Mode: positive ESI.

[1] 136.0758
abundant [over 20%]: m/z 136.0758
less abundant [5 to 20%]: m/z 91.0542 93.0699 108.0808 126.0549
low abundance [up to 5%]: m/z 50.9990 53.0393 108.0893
Composition C8H10NO+; not identified further. Estimated probability 1.00. tR 187 s.

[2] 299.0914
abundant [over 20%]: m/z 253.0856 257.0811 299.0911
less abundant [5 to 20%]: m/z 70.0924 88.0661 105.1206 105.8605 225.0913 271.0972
Composition C17H15O5+; not identified further. Estimated probability 1.00. tR 193 s.

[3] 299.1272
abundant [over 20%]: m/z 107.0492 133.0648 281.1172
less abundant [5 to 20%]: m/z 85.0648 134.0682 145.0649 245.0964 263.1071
Level 2: Enterolactone | C18H18O4 | [M+H]+ | O=C1OCC(Cc2cccc(O)c2)C1Cc1cccc(O)c1. Compound class: Lignans, neolignans and related compounds > Furanoid lignans. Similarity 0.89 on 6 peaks. tR 216 s.

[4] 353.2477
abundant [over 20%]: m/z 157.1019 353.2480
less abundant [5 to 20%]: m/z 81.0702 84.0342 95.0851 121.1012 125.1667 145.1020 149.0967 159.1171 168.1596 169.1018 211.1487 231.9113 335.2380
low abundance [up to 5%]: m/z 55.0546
Composition C24H33O2+; not identified further. Likely class: Steroids and steroid derivatives. Estimated probability 0.99. tR 219 s.

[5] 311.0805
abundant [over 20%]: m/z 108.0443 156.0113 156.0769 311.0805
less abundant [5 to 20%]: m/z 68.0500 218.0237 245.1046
[M+H]+, C12H14N4O4S, COc1cc(NS(=O)(=O)c2ccc(N)cc2)nc(OC)n1, Sulfadimethoxine [level 2] Could also be Sulfadoxine (COc1ncnc(NS(=O)(=O)c2ccc(N)cc2)c1OC). Compound class: Benzenoids / Benzene and substituted derivatives. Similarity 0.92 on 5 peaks. tR 227 s.

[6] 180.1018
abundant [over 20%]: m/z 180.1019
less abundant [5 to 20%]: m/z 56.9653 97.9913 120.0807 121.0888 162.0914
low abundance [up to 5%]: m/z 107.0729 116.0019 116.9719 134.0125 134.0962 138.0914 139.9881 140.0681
Composition C10H14NO2+; not identified further. Estimated probability 0.99. tR 234 s.

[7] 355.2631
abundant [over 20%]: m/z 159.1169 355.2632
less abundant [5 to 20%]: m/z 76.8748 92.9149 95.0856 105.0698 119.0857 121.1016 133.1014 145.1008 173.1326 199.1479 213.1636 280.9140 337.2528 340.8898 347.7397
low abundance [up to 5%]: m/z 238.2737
Composition C24H35O2+; not identified further. Likely class: Steroids and steroid derivatives. Estimated probability 0.99. tR 246 s.

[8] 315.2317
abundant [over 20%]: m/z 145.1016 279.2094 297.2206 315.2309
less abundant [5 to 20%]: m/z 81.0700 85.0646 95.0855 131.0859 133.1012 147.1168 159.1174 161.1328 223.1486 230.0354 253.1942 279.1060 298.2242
Composition C21H31O2+; not identified further. Likely class: Steroids and steroid derivatives. Estimated probability 1.00. tR 250 s.
Candidates, with the chance of each: 7-Dehydropregnenolone, CC(=O)C1CCC2C3=CC=C4CC(O)CCC4(C)C3CCC12C as [M+H]+ (0.34); Alfaxalone, CC(=O)C1CCC2C3CCC4CC(O)CCC4(C)C3C(=O)CC12C as [M+H-H2O]+ (0.06); CC(=O)C1CCC2C3CC4OCC5(CCC6CC645)C3CCC12C as [M+H]+ (0.05); CC(=O)C1CCC2C3=CC=C4CCCC(O)C4(C)C3CCC12C as [M+H]+ (0.04); none of these (0.51)

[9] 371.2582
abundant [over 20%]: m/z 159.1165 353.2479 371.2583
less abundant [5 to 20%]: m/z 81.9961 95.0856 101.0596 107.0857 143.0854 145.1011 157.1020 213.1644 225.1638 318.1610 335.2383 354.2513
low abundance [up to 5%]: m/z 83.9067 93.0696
Composition C24H35O3+; not identified further. Likely class: Steroids and steroid derivatives. Estimated probability 1.00. tR 253 s.

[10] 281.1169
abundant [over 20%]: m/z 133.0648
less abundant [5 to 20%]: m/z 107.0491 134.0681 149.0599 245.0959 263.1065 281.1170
Composition C18H17O3+; not identified further. Likely class: Furanoid lignans. Estimated probability 0.98. tR 254 s.

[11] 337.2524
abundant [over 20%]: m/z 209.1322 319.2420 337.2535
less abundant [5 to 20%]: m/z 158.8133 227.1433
Composition C24H33O+; not identified further. Estimated probability 0.96. tR 263 s.

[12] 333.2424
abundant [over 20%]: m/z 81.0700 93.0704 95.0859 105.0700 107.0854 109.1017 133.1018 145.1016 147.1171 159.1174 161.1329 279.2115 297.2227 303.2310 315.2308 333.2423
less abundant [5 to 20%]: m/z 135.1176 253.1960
Likely formula C21H32O3 ([M+H]+, ion C21H33O3+). Likely class: Steroids and steroid derivatives. Estimated probability 0.85. tR 272 s.
Candidates for C21H32O3 [M+H]+, with the chance of each: Alfaxalone, CC(=O)C1CCC2C3CCC4CC(O)CCC4(C)C3C(=O)CC12C (0.30); CC(=O)C1=CCC2C3CCC4CC(O)C(O)CC4(C)C3CCC12C (0.13); 21-Hydroxypregnenolone, CC12CCC(O)CC1=CCC1C2CCC2(C)C(C(=O)CO)CCC12 (0.12); CC(=O)C1CCC2C3CC(O)=C4CC(O)CCC4(C)C3CCC12C (0.08); none of these (0.37)

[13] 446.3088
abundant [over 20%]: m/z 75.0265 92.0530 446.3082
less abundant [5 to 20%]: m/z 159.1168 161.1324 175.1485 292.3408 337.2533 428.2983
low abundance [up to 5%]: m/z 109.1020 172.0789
Ion formula probably C27H44NO2S+. Estimated probability 0.72. tR 286 s.
Candidates, with the chance of each: CSCCNC(=O)CCC(C)C1CCC2C3C(O)C(O)C4CC(O)CCC4(C)C3CCC12C as [M+H-2H2O]+ (0.17); CSCCNC(=O)CCC(C)C1CCC2C3C(O)CC4CC(=O)CCC4(C)C3CCC12C as [M+H-H2O]+ (in silico) (0.06); none of these (0.77)

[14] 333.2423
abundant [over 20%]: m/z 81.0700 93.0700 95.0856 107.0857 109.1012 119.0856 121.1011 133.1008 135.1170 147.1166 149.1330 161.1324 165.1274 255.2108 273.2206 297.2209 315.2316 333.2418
Likely formula C21H32O3 ([M+H]+, ion C21H33O3+). Estimated probability 0.86. tR 287 s.
Candidates for C21H32O3 [M+H]+, with the chance of each: Alfaxalone, CC(=O)C1CCC2C3CCC4CC(O)CCC4(C)C3C(=O)CC12C (0.24); CC(=O)C1CCC2C3CCC4CCC(O)CC4(C)C3C(=O)CC12C (0.06); CC(=O)C1CCC2C3CCC4CCCC(O)C4(C)C3C(=O)CC12C (0.05); CC(=O)C1CCC2C3CCC4CC(O)C(=O)CC4(C)C3CCC12C (0.05); CC(=O)C1CCC2(C)C(CCC3C4CCC(=O)OC4(C)CCC32)C1 (in silico) (0.03); none of these (0.57)

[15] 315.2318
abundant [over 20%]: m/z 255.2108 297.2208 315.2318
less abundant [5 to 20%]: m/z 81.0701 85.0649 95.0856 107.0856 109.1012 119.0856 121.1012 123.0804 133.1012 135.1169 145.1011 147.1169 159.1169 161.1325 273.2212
Composition C21H31O2+; not identified further. Likely class: Steroids and steroid derivatives. Estimated probability 1.00. tR 287 s.

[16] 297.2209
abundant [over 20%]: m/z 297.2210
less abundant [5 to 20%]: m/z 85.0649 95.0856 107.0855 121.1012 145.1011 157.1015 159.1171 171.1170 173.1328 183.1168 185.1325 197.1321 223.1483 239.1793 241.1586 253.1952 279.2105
Composition C21H29O+; not identified further. Likely class: Steroids and steroid derivatives. Estimated probability 0.99. tR 287 s.

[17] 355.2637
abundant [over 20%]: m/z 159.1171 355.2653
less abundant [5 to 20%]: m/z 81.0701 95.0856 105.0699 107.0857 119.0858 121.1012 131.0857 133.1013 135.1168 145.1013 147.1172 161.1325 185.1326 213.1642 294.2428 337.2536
Composition C24H35O2+; not identified further. Likely class: Steroids and steroid derivatives. Estimated probability 1.00. tR 294 s.

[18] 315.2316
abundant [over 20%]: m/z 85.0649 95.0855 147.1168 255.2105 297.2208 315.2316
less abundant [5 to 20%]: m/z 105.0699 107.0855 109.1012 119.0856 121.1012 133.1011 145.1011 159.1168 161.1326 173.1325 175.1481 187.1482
Composition C21H31O2+; not identified further. Likely class: Steroids and steroid derivatives. Estimated probability 1.00. tR 302 s.

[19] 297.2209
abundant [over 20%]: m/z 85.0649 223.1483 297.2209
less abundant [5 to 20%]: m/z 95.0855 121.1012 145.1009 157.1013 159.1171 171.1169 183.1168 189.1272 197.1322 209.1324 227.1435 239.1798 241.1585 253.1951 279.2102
Composition C21H29O+; not identified further. Likely class: Steroids and steroid derivatives. Estimated probability 0.96. tR 303 s.

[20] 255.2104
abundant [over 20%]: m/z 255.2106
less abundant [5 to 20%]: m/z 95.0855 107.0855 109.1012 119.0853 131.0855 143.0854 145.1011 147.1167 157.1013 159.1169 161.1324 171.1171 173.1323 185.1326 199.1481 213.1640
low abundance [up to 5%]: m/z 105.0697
Composition C19H27+; not identified further. Estimated probability 1.00. tR 303 s.

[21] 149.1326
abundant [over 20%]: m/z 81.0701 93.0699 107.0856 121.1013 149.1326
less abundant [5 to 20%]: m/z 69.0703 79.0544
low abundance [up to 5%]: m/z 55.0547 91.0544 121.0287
Composition C11H17+; not identified further. Estimated probability 1.00. tR 318 s.

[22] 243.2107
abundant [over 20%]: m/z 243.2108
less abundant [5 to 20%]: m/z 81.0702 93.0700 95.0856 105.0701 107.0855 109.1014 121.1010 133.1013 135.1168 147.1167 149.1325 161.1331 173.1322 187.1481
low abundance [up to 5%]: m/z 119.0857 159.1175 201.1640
Composition C18H27+; not identified further. Estimated probability 1.00. tR 320 s.

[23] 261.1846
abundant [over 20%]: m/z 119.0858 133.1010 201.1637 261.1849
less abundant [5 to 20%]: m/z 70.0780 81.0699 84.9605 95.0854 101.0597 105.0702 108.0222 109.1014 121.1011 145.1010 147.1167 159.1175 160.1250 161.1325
Composition C17H25O2+; not identified further. Estimated probability 1.00. tR 320 s.

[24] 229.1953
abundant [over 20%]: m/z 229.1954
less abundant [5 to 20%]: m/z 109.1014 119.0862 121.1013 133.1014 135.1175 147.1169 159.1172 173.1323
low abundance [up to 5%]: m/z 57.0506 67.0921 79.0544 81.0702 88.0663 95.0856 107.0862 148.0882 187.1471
Composition C17H25+; not identified further. Estimated probability 0.99. tR 321 s.

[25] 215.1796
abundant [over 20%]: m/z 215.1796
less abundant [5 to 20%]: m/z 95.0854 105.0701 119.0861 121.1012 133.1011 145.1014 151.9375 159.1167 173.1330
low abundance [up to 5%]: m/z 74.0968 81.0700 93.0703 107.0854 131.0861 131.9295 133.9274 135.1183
Composition C16H23+; not identified further. Estimated probability 1.00. tR 322 s.

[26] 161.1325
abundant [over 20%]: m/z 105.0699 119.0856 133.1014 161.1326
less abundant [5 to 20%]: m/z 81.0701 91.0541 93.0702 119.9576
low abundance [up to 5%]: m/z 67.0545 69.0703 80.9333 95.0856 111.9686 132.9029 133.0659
Composition C12H17+; not identified further. Estimated probability 1.00. tR 322 s.

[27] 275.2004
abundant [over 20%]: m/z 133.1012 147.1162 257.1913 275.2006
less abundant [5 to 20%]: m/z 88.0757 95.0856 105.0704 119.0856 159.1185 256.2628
Composition C18H27O2+; not identified further. Estimated probability 1.00. tR 322 s.

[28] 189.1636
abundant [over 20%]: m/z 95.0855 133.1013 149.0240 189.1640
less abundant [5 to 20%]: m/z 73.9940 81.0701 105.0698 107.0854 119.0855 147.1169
Composition C14H21+; not identified further. Estimated probability 1.00. tR 323 s.

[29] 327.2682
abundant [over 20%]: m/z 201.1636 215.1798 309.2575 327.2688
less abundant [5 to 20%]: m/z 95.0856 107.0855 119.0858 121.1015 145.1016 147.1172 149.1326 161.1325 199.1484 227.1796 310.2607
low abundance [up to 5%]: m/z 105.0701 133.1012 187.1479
Composition C23H35O+; not identified further. Likely class: Steroids and steroid derivatives. Estimated probability 1.00. tR 325 s.
Candidates for C23H34O [M+H]+, with the chance of each: C=C1C=CCC23CCC4C(CCC5CC(O)CCC54C)C2CCC13 (0.07); C#CC(C)C1CCC2C3CC=C4CC(O)CCC4(C)C3CCC12C (0.06); CC1CC(O)CC2CCC3=C4CCC5CCCCC5C4=CCC3C12 (0.03); none of these (0.84)

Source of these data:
Organism: Rattus norvegicus
Acquired on: Q Exactive
Study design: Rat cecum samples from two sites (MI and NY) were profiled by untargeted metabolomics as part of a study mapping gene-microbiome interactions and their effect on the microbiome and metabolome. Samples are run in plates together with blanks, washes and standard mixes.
Preparation in this study: Cecum content extracted in 50% methanol, diluted 10x, 5 uL injected; C18 reverse-phase UHPLC on Thermo Q Exactive, positive mode LC-MS/MS.
Sample metadata: extract: 50% MeOH; setting: site MI; method: C18 reverse phase, positive mode, Q Exactive; material: cecum
Study: CMI - SEED - Cecum Metabolomics
MassIVE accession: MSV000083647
